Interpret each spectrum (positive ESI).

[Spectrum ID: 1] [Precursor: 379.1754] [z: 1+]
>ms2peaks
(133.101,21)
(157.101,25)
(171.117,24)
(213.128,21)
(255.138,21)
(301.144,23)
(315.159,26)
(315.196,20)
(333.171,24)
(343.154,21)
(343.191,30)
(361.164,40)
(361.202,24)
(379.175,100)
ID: Ion C20H27O7+, likely [M+H]+ of C20H26O7; structure open. Estimated probability 0.91. Retention time: 7.8 min.
Candidates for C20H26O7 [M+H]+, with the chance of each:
Chaparrinone, CC1=CC(=O)C(O)C2(C)C1CC1OC(=O)CC3C(C)C(O)C4(O)OCC13C42 19%
COC1=C(CO)C2CC(=O)OC3CC4CCC(O)C(=O)C4(C)C(C1=O)C32C 7%
something else 74%
Peak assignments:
m/z 133.101 C10H13+
m/z 157.101 C12H13+
m/z 171.117 C13H15+
m/z 213.128 C15H17O+
m/z 255.138 C17H19O2+
m/z 301.144 C18H21O4+ (C2H6O3 lost)
m/z 315.159 C19H23O4+ (CH2O2 + H2O lost)
m/z 333.171 C19H25O5+ (CH2O2 lost)
m/z 343.154 C20H23O5+ (2 H2O lost)
m/z 361.164 C20H25O6+ (H2O lost)
m/z 379.175 precursor

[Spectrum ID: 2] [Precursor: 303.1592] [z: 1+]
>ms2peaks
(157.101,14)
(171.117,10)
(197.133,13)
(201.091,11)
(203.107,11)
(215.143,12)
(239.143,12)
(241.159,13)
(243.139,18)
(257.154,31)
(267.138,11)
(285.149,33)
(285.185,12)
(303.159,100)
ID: The ion is C18H23O4+. Estimated probability 1.00. Retention time: 7.9 min.
Peak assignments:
m/z 157.101 C12H13+
m/z 171.117 C13H15+
m/z 197.133 C15H17+
m/z 201.091 C13H13O2+
m/z 203.107 C13H15O2+
m/z 215.143 C15H19O+ (C3H4O3 lost)
m/z 239.143 C17H19O+ (CH2O2 + H2O lost)
m/z 241.159 C17H21O+ (CH2O3 lost)
m/z 243.139 C16H19O2+ (C2H4O2 lost)
m/z 257.154 C17H21O2+ (CH2O2 lost)
m/z 267.138 C18H19O2+ (2 H2O lost)
m/z 285.149 C18H21O3+ (H2O lost)
m/z 303.159 precursor

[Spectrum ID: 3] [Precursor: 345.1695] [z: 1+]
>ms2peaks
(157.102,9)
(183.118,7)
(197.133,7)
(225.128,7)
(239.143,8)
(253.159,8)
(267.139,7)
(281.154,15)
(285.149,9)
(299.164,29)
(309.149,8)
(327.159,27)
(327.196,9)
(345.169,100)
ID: The ion is C20H25O5+. Estimated probability 1.00. Retention time: 7.7 min.
Peak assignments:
m/z 157.102 C12H13+
m/z 183.118 C14H15+
m/z 197.133 C15H17+
m/z 225.128 C16H17O+
m/z 239.143 C17H19O+
m/z 253.159 C18H21O+ (C2H4O4 lost)
m/z 267.139 C18H19O2+ (C2H6O3 lost)
m/z 281.154 C19H21O2+ (CH2O2 + H2O lost)
m/z 285.149 C18H21O3+ (C2H4O2 lost)
m/z 299.164 C19H23O3+ (CH2O2 lost)
m/z 309.149 C20H21O3+ (2 H2O lost)
m/z 327.159 C20H23O4+ (H2O lost)
m/z 345.169 precursor

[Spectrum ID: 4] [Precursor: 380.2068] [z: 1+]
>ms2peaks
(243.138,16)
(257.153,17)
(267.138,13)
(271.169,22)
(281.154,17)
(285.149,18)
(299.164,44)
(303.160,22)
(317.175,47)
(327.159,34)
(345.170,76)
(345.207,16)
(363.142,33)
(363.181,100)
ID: Ion C20H30NO6+, likely [M+NH4]+ of C20H26O6; structure open. Estimated probability 0.97. Retention time: 7.6 min.
Peak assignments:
m/z 243.138 C16H19O2+
m/z 267.138 C18H19O2+
m/z 271.169 C18H23O2+
m/z 281.154 C19H21O2+ (CH9NO4 lost)
m/z 285.149 C18H21O3+ (C2H9NO3 lost)
m/z 299.164 C19H23O3+ (CH7NO3 lost)
m/z 303.160 C18H23O4+ (C2H7NO2 lost)
m/z 317.175 C19H25O4+ (CH5NO2 lost)
m/z 327.159 C20H23O4+ (2 H2O + NH3 lost)
m/z 345.170 C20H25O5+ (H2O + NH3 lost)
m/z 363.181 C20H27O6+ (NH3 lost)

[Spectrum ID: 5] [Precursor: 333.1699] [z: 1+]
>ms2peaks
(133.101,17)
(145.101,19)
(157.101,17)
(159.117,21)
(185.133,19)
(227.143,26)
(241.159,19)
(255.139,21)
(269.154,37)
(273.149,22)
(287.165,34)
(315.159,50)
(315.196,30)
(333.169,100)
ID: The ion is C19H25O5+. Estimated probability 1.00. Retention time: 8.0 min.
Peak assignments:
m/z 133.101 C10H13+
m/z 145.101 C11H13+
m/z 157.101 C12H13+
m/z 159.117 C12H15+
m/z 185.133 C14H17+
m/z 227.143 C16H19O+
m/z 241.159 C17H21O+ (C2H4O4 lost)
m/z 255.139 C17H19O2+ (C2H6O3 lost)
m/z 269.154 C18H21O2+ (CH2O2 + H2O lost)
m/z 273.149 C17H21O3+ (C2H4O2 lost)
m/z 287.165 C18H23O3+ (CH2O2 lost)
m/z 315.159 C19H23O4+ (H2O lost)
m/z 333.169 precursor

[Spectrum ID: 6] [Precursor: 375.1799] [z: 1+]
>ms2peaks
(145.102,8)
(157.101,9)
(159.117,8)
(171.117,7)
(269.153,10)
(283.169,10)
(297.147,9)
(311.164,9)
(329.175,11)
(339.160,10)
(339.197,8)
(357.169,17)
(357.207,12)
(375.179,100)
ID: The ion is C21H27O6+. Estimated probability 1.00. Retention time: 7.9 min.
Peak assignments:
m/z 145.102 C11H13+
m/z 157.101 C12H13+
m/z 159.117 C12H15+
m/z 171.117 C13H15+
m/z 269.153 C18H21O2+
m/z 283.169 C19H23O2+ (C2H4O4 lost)
m/z 311.164 C20H23O3+ (CH2O2 + H2O lost)
m/z 329.175 C20H25O4+ (CH2O2 lost)
m/z 339.160 C21H23O4+ (2 H2O lost)
m/z 357.169 C21H25O5+ (H2O lost)
m/z 375.179 precursor

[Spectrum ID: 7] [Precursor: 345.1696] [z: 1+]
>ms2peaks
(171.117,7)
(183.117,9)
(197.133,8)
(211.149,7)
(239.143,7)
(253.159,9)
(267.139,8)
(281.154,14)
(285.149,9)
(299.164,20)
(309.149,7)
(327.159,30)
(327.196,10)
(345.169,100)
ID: The ion is C20H25O5+. Estimated probability 1.00. Retention time: 7.8 min.
Peak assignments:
m/z 171.117 C13H15+
m/z 183.117 C14H15+
m/z 197.133 C15H17+
m/z 211.149 C16H19+
m/z 239.143 C17H19O+
m/z 253.159 C18H21O+ (C2H4O4 lost)
m/z 267.139 C18H19O2+ (C2H6O3 lost)
m/z 281.154 C19H21O2+ (CH2O2 + H2O lost)
m/z 285.149 C18H21O3+ (C2H4O2 lost)
m/z 299.164 C19H23O3+ (CH2O2 lost)
m/z 309.149 C20H21O3+ (2 H2O lost)
m/z 327.159 C20H23O4+ (H2O lost)
m/z 345.169 precursor

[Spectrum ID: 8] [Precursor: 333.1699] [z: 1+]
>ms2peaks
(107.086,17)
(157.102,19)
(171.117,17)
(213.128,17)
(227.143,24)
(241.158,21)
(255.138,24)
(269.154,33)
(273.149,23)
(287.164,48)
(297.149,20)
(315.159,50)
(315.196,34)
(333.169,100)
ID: The ion is C19H25O5+. Estimated probability 1.00. Retention time: 7.7 min.
Peak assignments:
m/z 107.086 C8H11+
m/z 157.102 C12H13+
m/z 171.117 C13H15+
m/z 213.128 C15H17O+
m/z 227.143 C16H19O+
m/z 241.158 C17H21O+ (C2H4O4 lost)
m/z 255.138 C17H19O2+ (C2H6O3 lost)
m/z 269.154 C18H21O2+ (CH2O2 + H2O lost)
m/z 273.149 C17H21O3+ (C2H4O2 lost)
m/z 287.164 C18H23O3+ (CH2O2 lost)
m/z 297.149 C19H21O3+ (2 H2O lost)
m/z 315.159 C19H23O4+ (H2O lost)
m/z 333.169 precursor

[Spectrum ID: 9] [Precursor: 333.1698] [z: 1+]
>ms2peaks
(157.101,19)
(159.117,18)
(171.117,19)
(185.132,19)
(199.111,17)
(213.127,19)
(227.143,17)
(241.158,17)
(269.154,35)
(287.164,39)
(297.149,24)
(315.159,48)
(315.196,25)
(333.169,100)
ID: The ion is C19H25O5+. Estimated probability 1.00. Retention time: 7.8 min.
Peak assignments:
m/z 157.101 C12H13+
m/z 159.117 C12H15+
m/z 171.117 C13H15+
m/z 185.132 C14H17+
m/z 199.111 C14H15O+
m/z 213.127 C15H17O+
m/z 227.143 C16H19O+
m/z 241.158 C17H21O+ (C2H4O4 lost)
m/z 269.154 C18H21O2+ (CH2O2 + H2O lost)
m/z 287.164 C18H23O3+ (CH2O2 lost)
m/z 297.149 C19H21O3+ (2 H2O lost)
m/z 315.159 C19H23O4+ (H2O lost)
m/z 333.169 precursor

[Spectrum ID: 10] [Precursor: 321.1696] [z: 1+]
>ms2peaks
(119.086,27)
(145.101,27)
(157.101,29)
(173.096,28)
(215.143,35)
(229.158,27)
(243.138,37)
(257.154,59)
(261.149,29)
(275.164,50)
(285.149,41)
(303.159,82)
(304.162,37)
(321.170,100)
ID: Ion C18H25O5+, likely [M+H]+ of C18H24O5; structure open. Estimated probability 0.87. Retention time: 7.9 min.
Peak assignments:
m/z 119.086 C9H11+
m/z 145.101 C11H13+
m/z 157.101 C12H13+
m/z 173.096 C12H13O+
m/z 215.143 C15H19O+
m/z 229.158 C16H21O+ (C2H4O4 lost)
m/z 243.138 C16H19O2+ (C2H6O3 lost)
m/z 257.154 C17H21O2+ (CH2O2 + H2O lost)
m/z 261.149 C16H21O3+ (C2H4O2 lost)
m/z 275.164 C17H23O3+ (CH2O2 lost)
m/z 285.149 C18H21O3+ (2 H2O lost)
m/z 303.159 C18H23O4+ (H2O lost)
m/z 321.170 precursor

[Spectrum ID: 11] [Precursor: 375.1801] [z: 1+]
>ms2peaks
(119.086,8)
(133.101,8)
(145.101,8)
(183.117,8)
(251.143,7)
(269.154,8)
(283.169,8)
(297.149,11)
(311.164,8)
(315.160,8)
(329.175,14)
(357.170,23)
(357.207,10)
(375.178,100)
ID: The ion is C21H27O6+. Estimated probability 1.00. Retention time: 8.0 min.
Peak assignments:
m/z 119.086 C9H11+
m/z 133.101 C10H13+
m/z 145.101 C11H13+
m/z 183.117 C14H15+
m/z 251.143 C18H19O+
m/z 269.154 C18H21O2+
m/z 283.169 C19H23O2+ (C2H4O4 lost)
m/z 297.149 C19H21O3+ (C2H6O3 lost)
m/z 311.164 C20H23O3+ (CH2O2 + H2O lost)
m/z 315.160 C19H23O4+ (C2H4O2 lost)
m/z 329.175 C20H25O4+ (CH2O2 lost)
m/z 357.170 C21H25O5+ (H2O lost)
m/z 375.178 precursor

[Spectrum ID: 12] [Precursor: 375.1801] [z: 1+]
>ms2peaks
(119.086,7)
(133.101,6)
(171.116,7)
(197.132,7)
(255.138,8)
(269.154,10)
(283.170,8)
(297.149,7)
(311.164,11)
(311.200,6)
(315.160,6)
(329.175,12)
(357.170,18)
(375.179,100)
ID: The ion is C21H27O6+. Estimated probability 0.99. Retention time: 7.6 min.
Peak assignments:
m/z 119.086 C9H11+
m/z 133.101 C10H13+
m/z 171.116 C13H15+
m/z 197.132 C15H17+
m/z 255.138 C17H19O2+
m/z 269.154 C18H21O2+
m/z 283.170 C19H23O2+ (C2H4O4 lost)
m/z 297.149 C19H21O3+ (C2H6O3 lost)
m/z 311.164 C20H23O3+ (CH2O2 + H2O lost)
m/z 315.160 C19H23O4+ (C2H4O2 lost)
m/z 329.175 C20H25O4+ (CH2O2 lost)
m/z 357.170 C21H25O5+ (H2O lost)
m/z 375.179 precursor

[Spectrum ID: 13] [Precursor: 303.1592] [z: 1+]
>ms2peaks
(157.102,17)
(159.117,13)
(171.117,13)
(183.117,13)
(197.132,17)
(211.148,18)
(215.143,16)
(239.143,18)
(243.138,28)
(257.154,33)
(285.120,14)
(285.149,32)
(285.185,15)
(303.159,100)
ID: The ion is C18H23O4+. Estimated probability 1.00. Retention time: 7.8 min.
Peak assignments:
m/z 157.102 C12H13+
m/z 159.117 C12H15+
m/z 171.117 C13H15+
m/z 183.117 C14H15+
m/z 197.132 C15H17+
m/z 211.148 C16H19+ (C2H4O4 lost)
m/z 215.143 C15H19O+ (C3H4O3 lost)
m/z 239.143 C17H19O+ (CH2O2 + H2O lost)
m/z 243.138 C16H19O2+ (C2H4O2 lost)
m/z 257.154 C17H21O2+ (CH2O2 lost)
m/z 285.149 C18H21O3+ (H2O lost)
m/z 303.159 precursor

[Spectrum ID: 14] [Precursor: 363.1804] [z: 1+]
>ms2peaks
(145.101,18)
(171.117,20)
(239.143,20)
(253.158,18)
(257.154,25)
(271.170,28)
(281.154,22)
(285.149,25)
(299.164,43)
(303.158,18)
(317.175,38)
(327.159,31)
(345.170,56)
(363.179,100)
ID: The ion is C20H27O6+. Estimated probability 1.00. Retention time: 7.7 min.
Peak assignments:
m/z 145.101 C11H13+
m/z 171.117 C13H15+
m/z 239.143 C17H19O+
m/z 253.158 C18H21O+
m/z 257.154 C17H21O2+
m/z 271.170 C18H23O2+ (C2H4O4 lost)
m/z 281.154 C19H21O2+ (CH6O4 lost)
m/z 285.149 C18H21O3+ (C2H6O3 lost)
m/z 299.164 C19H23O3+ (CH2O2 + H2O lost)
m/z 303.158 C18H23O4+ (C2H4O2 lost)
m/z 317.175 C19H25O4+ (CH2O2 lost)
m/z 327.159 C20H23O4+ (2 H2O lost)
m/z 345.170 C20H25O5+ (H2O lost)
m/z 363.179 precursor

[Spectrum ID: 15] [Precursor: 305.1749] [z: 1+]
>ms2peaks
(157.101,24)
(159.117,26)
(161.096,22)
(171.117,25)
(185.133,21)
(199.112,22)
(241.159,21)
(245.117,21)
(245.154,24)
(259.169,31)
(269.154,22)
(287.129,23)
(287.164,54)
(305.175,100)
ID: The ion is C18H25O4+. Estimated probability 1.00. Retention time: 7.7 min.
Peak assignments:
m/z 157.101 C12H13+
m/z 159.117 C12H15+
m/z 161.096 C11H13O+
m/z 171.117 C13H15+
m/z 185.133 C14H17+
m/z 199.112 C14H15O+
m/z 241.159 C17H21O+ (CH2O2 + H2O lost)
m/z 245.117 C15H17O3+ (C3H8O lost)
m/z 245.154 C16H21O2+ (C2H4O2 lost)
m/z 259.169 C17H23O2+ (CH2O2 lost)
m/z 269.154 C18H21O2+ (2 H2O lost)
m/z 287.164 C18H23O3+ (H2O lost)
m/z 305.175 precursor

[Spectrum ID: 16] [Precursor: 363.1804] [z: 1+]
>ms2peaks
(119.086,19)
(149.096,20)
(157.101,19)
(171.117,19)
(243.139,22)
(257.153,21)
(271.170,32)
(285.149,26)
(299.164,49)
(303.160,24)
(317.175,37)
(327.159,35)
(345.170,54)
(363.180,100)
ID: Ion C20H27O6+, likely [M+H]+ of C20H26O6; structure open. Estimated probability 0.94. Retention time: 7.8 min.
Peak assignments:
m/z 119.086 C9H11+
m/z 149.096 C10H13O+
m/z 157.101 C12H13+
m/z 171.117 C13H15+
m/z 243.139 C16H19O2+
m/z 257.153 C17H21O2+
m/z 271.170 C18H23O2+ (C2H4O4 lost)
m/z 285.149 C18H21O3+ (C2H6O3 lost)
m/z 299.164 C19H23O3+ (CH2O2 + H2O lost)
m/z 303.160 C18H23O4+ (C2H4O2 lost)
m/z 317.175 C19H25O4+ (CH2O2 lost)
m/z 327.159 C20H23O4+ (2 H2O lost)
m/z 345.170 C20H25O5+ (H2O lost)
m/z 363.180 precursor

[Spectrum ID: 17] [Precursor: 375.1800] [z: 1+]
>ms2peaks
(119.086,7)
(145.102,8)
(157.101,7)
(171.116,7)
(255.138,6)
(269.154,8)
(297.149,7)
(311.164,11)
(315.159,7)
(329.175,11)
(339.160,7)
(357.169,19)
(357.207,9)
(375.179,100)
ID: The ion is C21H27O6+. Estimated probability 0.99. Retention time: 7.8 min.
Peak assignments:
m/z 119.086 C9H11+
m/z 145.102 C11H13+
m/z 157.101 C12H13+
m/z 171.116 C13H15+
m/z 255.138 C17H19O2+
m/z 269.154 C18H21O2+
m/z 297.149 C19H21O3+ (C2H6O3 lost)
m/z 311.164 C20H23O3+ (CH2O2 + H2O lost)
m/z 315.159 C19H23O4+ (C2H4O2 lost)
m/z 329.175 C20H25O4+ (CH2O2 lost)
m/z 339.160 C21H23O4+ (2 H2O lost)
m/z 357.169 C21H25O5+ (H2O lost)
m/z 375.179 precursor

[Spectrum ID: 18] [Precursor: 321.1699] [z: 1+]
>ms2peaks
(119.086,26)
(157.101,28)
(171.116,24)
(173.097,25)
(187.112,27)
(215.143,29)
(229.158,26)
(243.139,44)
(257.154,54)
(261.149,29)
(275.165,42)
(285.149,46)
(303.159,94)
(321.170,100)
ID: Ion C18H25O5+, likely [M+H]+ of C18H24O5; structure open. Estimated probability 0.87. Retention time: 7.8 min.
Peak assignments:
m/z 119.086 C9H11+
m/z 157.101 C12H13+
m/z 171.116 C13H15+
m/z 173.097 C12H13O+
m/z 187.112 C13H15O+
m/z 215.143 C15H19O+
m/z 229.158 C16H21O+ (C2H4O4 lost)
m/z 243.139 C16H19O2+ (C2H6O3 lost)
m/z 257.154 C17H21O2+ (CH2O2 + H2O lost)
m/z 261.149 C16H21O3+ (C2H4O2 lost)
m/z 275.165 C17H23O3+ (CH2O2 lost)
m/z 285.149 C18H21O3+ (2 H2O lost)
m/z 303.159 C18H23O4+ (H2O lost)
m/z 321.170 precursor

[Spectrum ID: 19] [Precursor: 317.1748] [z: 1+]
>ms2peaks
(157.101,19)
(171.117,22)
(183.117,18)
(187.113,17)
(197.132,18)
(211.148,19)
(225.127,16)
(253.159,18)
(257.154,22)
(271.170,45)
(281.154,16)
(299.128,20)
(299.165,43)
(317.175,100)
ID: The ion is C19H25O4+. Estimated probability 1.00. Retention time: 7.8 min.
Peak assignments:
m/z 157.101 C12H13+
m/z 171.117 C13H15+
m/z 183.117 C14H15+
m/z 187.113 C13H15O+
m/z 197.132 C15H17+
m/z 211.148 C16H19+
m/z 225.127 C16H17O+ (C3H8O3 lost)
m/z 253.159 C18H21O+ (CH2O2 + H2O lost)
m/z 257.154 C17H21O2+ (C2H4O2 lost)
m/z 271.170 C18H23O2+ (CH2O2 lost)
m/z 281.154 C19H21O2+ (2 H2O lost)
m/z 299.165 C19H23O3+ (H2O lost)
m/z 317.175 precursor

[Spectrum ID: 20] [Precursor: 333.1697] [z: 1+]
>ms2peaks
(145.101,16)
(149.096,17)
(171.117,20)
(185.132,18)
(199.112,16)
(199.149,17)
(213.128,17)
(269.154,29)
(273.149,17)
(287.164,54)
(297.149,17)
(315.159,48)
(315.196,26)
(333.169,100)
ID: The ion is C19H25O5+. Estimated probability 1.00. Retention time: 7.9 min.
Peak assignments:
m/z 145.101 C11H13+
m/z 149.096 C10H13O+
m/z 171.117 C13H15+
m/z 185.132 C14H17+
m/z 199.112 C14H15O+
m/z 199.149 C15H19+
m/z 213.128 C15H17O+
m/z 269.154 C18H21O2+ (CH2O2 + H2O lost)
m/z 273.149 C17H21O3+ (C2H4O2 lost)
m/z 287.164 C18H23O3+ (CH2O2 lost)
m/z 297.149 C19H21O3+ (2 H2O lost)
m/z 315.159 C19H23O4+ (H2O lost)
m/z 333.169 precursor

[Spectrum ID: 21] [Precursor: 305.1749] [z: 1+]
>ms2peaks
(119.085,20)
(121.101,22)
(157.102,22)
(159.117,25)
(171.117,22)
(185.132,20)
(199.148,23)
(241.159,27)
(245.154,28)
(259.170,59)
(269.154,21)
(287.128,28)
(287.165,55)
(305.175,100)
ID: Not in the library, but it fragments like parthenolide (C=C1C(=O)OC2C1CCC(C)=CCCC1(C)OC21) offset by +56.0262 = +C3H4O. (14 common, 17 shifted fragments) Formula C18H24O4, [M+H]+. Treat the relationship as a lead only. Retention time: 7.9 min.
Peak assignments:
m/z 119.085 C9H11+
m/z 121.101 C9H13+
m/z 157.102 C12H13+
m/z 159.117 C12H15+
m/z 171.117 C13H15+
m/z 185.132 C14H17+
m/z 241.159 C17H21O+ (CH2O2 + H2O lost)
m/z 245.154 C16H21O2+ (C2H4O2 lost)
m/z 259.170 C17H23O2+ (CH2O2 lost)
m/z 269.154 C18H21O2+ (2 H2O lost)
m/z 287.165 C18H23O3+ (H2O lost)
m/z 305.175 precursor

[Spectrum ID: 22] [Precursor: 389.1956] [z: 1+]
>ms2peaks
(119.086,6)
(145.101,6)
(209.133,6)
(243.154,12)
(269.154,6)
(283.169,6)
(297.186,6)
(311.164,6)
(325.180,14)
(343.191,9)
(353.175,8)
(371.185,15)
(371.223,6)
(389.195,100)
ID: The ion is C22H29O6+. Estimated probability 1.00. Retention time: 8.0 min.
Peak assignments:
m/z 119.086 C9H11+
m/z 145.101 C11H13+
m/z 209.133 C16H17+
m/z 269.154 C18H21O2+
m/z 283.169 C19H23O2+
m/z 297.186 C20H25O2+ (C2H4O4 lost)
m/z 311.164 C20H23O3+ (C2H6O3 lost)
m/z 325.180 C21H25O3+ (CH2O2 + H2O lost)
m/z 343.191 C21H27O4+ (CH2O2 lost)
m/z 353.175 C22H25O4+ (2 H2O lost)
m/z 371.185 C22H27O5+ (H2O lost)
m/z 389.195 precursor

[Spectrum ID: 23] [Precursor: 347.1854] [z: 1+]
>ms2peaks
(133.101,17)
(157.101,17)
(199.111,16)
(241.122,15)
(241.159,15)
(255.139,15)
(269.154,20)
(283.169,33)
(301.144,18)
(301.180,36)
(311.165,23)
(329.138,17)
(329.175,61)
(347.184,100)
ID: The ion is C20H27O5+. Estimated probability 1.00. Retention time: 7.7 min.
Peak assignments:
m/z 133.101 C10H13+
m/z 157.101 C12H13+
m/z 199.111 C14H15O+
m/z 241.122 C16H17O2+
m/z 241.159 C17H21O+
m/z 255.139 C17H19O2+ (C3H8O3 lost)
m/z 269.154 C18H21O2+ (C2H6O3 lost)
m/z 283.169 C19H23O2+ (CH2O2 + H2O lost)
m/z 301.144 C18H21O4+ (C2H6O lost)
m/z 301.180 C19H25O3+ (CH2O2 lost)
m/z 311.165 C20H23O3+ (2 H2O lost)
m/z 329.175 C20H25O4+ (H2O lost)
m/z 347.184 precursor

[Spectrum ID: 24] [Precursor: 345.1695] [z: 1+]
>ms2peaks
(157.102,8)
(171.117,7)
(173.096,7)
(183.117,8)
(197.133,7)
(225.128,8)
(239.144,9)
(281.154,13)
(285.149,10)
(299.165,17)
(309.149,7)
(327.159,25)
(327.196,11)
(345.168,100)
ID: The ion is C20H25O5+. Estimated probability 1.00. Retention time: 7.9 min.
Peak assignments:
m/z 157.102 C12H13+
m/z 171.117 C13H15+
m/z 173.096 C12H13O+
m/z 183.117 C14H15+
m/z 197.133 C15H17+
m/z 225.128 C16H17O+
m/z 239.144 C17H19O+
m/z 281.154 C19H21O2+ (CH2O2 + H2O lost)
m/z 285.149 C18H21O3+ (C2H4O2 lost)
m/z 299.165 C19H23O3+ (CH2O2 lost)
m/z 309.149 C20H21O3+ (2 H2O lost)
m/z 327.159 C20H23O4+ (H2O lost)
m/z 345.168 precursor

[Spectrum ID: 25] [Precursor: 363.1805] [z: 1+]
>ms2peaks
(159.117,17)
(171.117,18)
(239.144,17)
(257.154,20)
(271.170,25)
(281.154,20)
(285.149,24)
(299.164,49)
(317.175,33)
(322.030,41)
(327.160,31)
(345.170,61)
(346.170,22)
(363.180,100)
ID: Ion C20H27O6+, likely [M+H]+ of C20H26O6; structure open. Estimated probability 0.93. Retention time: 7.6 min.
Peak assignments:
m/z 159.117 C12H15+
m/z 171.117 C13H15+
m/z 239.144 C17H19O+
m/z 257.154 C17H21O2+
m/z 271.170 C18H23O2+ (C2H4O4 lost)
m/z 281.154 C19H21O2+ (CH6O4 lost)
m/z 285.149 C18H21O3+ (C2H6O3 lost)
m/z 299.164 C19H23O3+ (CH2O2 + H2O lost)
m/z 317.175 C19H25O4+ (CH2O2 lost)
m/z 327.160 C20H23O4+ (2 H2O lost)
m/z 345.170 C20H25O5+ (H2O lost)
m/z 363.180 precursor

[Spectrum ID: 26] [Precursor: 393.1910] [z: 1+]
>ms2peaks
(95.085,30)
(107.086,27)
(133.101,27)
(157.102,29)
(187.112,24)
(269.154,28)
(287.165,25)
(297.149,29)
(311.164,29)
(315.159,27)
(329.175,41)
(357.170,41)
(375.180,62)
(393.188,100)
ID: Ion C21H29O7+, likely [M+H]+ of C21H28O7; structure open. Estimated probability 0.83. Retention time: 7.8 min.
Peak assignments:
m/z 95.085 C7H11+
m/z 107.086 C8H11+
m/z 133.101 C10H13+
m/z 157.102 C12H13+
m/z 187.112 C13H15O+
m/z 269.154 C18H21O2+
m/z 287.165 C18H23O3+
m/z 297.149 C19H21O3+ (C2H8O4 lost)
m/z 311.164 C20H23O3+ (CH6O4 lost)
m/z 315.159 C19H23O4+ (C2H6O3 lost)
m/z 329.175 C20H25O4+ (CH2O2 + H2O lost)
m/z 357.170 C21H25O5+ (2 H2O lost)
m/z 375.180 C21H27O6+ (H2O lost)
m/z 393.188 precursor

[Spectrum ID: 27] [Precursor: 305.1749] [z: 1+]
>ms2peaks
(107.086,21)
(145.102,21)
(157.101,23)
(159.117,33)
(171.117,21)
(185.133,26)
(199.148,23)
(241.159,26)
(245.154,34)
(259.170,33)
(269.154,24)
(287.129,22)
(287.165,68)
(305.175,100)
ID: The ion is C18H25O4+. Estimated probability 1.00. Retention time: 7.8 min.
Peak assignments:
m/z 107.086 C8H11+
m/z 145.102 C11H13+
m/z 157.101 C12H13+
m/z 159.117 C12H15+
m/z 171.117 C13H15+
m/z 185.133 C14H17+
m/z 199.148 C15H19+
m/z 241.159 C17H21O+ (CH2O2 + H2O lost)
m/z 245.154 C16H21O2+ (C2H4O2 lost)
m/z 259.170 C17H23O2+ (CH2O2 lost)
m/z 269.154 C18H21O2+ (2 H2O lost)
m/z 287.165 C18H23O3+ (H2O lost)
m/z 305.175 precursor

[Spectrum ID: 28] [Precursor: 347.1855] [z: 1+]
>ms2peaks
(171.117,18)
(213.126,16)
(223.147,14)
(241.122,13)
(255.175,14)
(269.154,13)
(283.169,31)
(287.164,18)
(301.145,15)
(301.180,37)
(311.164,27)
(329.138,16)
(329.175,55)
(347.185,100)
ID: The ion is C20H27O5+. Estimated probability 1.00. Retention time: 7.9 min.
Peak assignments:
m/z 171.117 C13H15+
m/z 223.147 C17H19+
m/z 241.122 C16H17O2+
m/z 255.175 C18H23O+ (C2H4O4 lost)
m/z 269.154 C18H21O2+ (C2H6O3 lost)
m/z 283.169 C19H23O2+ (CH2O2 + H2O lost)
m/z 287.164 C18H23O3+ (C2H4O2 lost)
m/z 301.145 C18H21O4+ (C2H6O lost)
m/z 301.180 C19H25O3+ (CH2O2 lost)
m/z 311.164 C20H23O3+ (2 H2O lost)
m/z 329.175 C20H25O4+ (H2O lost)
m/z 347.185 precursor

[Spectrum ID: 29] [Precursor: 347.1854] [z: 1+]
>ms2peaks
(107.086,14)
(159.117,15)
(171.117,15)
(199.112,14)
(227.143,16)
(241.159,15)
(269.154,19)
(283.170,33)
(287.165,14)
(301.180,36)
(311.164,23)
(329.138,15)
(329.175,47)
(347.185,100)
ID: The ion is C20H27O5+. Estimated probability 1.00. Retention time: 8.0 min.
Peak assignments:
m/z 107.086 C8H11+
m/z 159.117 C12H15+
m/z 171.117 C13H15+
m/z 199.112 C14H15O+
m/z 227.143 C16H19O+
m/z 241.159 C17H21O+
m/z 269.154 C18H21O2+ (C2H6O3 lost)
m/z 283.170 C19H23O2+ (CH2O2 + H2O lost)
m/z 287.165 C18H23O3+ (C2H4O2 lost)
m/z 301.180 C19H25O3+ (CH2O2 lost)
m/z 311.164 C20H23O3+ (2 H2O lost)
m/z 329.175 C20H25O4+ (H2O lost)
m/z 347.185 precursor

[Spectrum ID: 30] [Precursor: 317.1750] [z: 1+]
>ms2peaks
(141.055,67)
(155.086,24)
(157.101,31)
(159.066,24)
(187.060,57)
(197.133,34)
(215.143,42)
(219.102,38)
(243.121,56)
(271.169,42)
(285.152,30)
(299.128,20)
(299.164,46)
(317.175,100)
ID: The ion is C19H25O4+. Estimated probability 0.99. Retention time: 7.7 min.
Peak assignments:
m/z 141.055 C7H9O3+
m/z 155.086 C12H11+
m/z 157.101 C12H13+
m/z 159.066 C7H11O4+
m/z 197.133 C15H17+
m/z 215.143 C15H19O+
m/z 219.102 C13H15O3+ (C6H10O lost)
m/z 271.169 C18H23O2+ (CH2O2 lost)
m/z 299.164 C19H23O3+ (H2O lost)
m/z 317.175 precursor

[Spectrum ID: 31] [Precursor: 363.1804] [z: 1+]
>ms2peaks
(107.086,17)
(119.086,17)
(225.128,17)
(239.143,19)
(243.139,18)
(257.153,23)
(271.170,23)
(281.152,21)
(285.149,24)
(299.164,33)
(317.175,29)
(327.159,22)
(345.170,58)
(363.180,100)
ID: Ion C20H27O6+, likely [M+H]+ of C20H26O6; structure open. Estimated probability 0.91. Retention time: 7.9 min.
Peak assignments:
m/z 107.086 C8H11+
m/z 119.086 C9H11+
m/z 225.128 C16H17O+
m/z 239.143 C17H19O+
m/z 243.139 C16H19O2+
m/z 257.153 C17H21O2+
m/z 271.170 C18H23O2+ (C2H4O4 lost)
m/z 285.149 C18H21O3+ (C2H6O3 lost)
m/z 299.164 C19H23O3+ (CH2O2 + H2O lost)
m/z 317.175 C19H25O4+ (CH2O2 lost)
m/z 327.159 C20H23O4+ (2 H2O lost)
m/z 345.170 C20H25O5+ (H2O lost)
m/z 363.180 precursor

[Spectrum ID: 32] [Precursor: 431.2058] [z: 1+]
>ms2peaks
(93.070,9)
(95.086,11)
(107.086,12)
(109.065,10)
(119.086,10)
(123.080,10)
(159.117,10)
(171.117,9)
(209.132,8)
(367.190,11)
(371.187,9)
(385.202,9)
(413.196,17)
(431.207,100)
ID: Best ion formula, uncertain: C24H31O7+. Estimated probability 0.81. Retention time: 7.7 min.
Peak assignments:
m/z 93.070 C7H9+
m/z 95.086 C7H11+
m/z 107.086 C8H11+
m/z 109.065 C7H9O+
m/z 119.086 C9H11+
m/z 123.080 C8H11O+
m/z 159.117 C12H15+
m/z 171.117 C13H15+
m/z 209.132 C16H17+
m/z 367.190 C23H27O4+ (CH2O2 + H2O lost)
m/z 371.187 C22H27O5+ (C2H4O2 lost)
m/z 385.202 C23H29O5+ (CH2O2 lost)
m/z 413.196 C24H29O6+ (H2O lost)
m/z 431.207 precursor

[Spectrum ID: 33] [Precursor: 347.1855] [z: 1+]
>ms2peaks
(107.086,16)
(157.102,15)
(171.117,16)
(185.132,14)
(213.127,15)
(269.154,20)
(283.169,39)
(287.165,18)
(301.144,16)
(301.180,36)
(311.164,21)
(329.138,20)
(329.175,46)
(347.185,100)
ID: The ion is C20H27O5+. Estimated probability 1.00. Retention time: 7.8 min.
Peak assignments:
m/z 107.086 C8H11+
m/z 157.102 C12H13+
m/z 171.117 C13H15+
m/z 185.132 C14H17+
m/z 213.127 C15H17O+
m/z 269.154 C18H21O2+ (C2H6O3 lost)
m/z 283.169 C19H23O2+ (CH2O2 + H2O lost)
m/z 287.165 C18H23O3+ (C2H4O2 lost)
m/z 301.144 C18H21O4+ (C2H6O lost)
m/z 301.180 C19H25O3+ (CH2O2 lost)
m/z 311.164 C20H23O3+ (2 H2O lost)
m/z 329.175 C20H25O4+ (H2O lost)
m/z 347.185 precursor

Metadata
Source given for the study: environmental samples
MS platform: Q Exactive
Material: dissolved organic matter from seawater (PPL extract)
Extract: solid phase extraction (PPL), methanol
Method: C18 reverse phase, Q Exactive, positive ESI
Study: Lab ETNP 2017 and 2018
Keywords: DOM, marine metabolomes
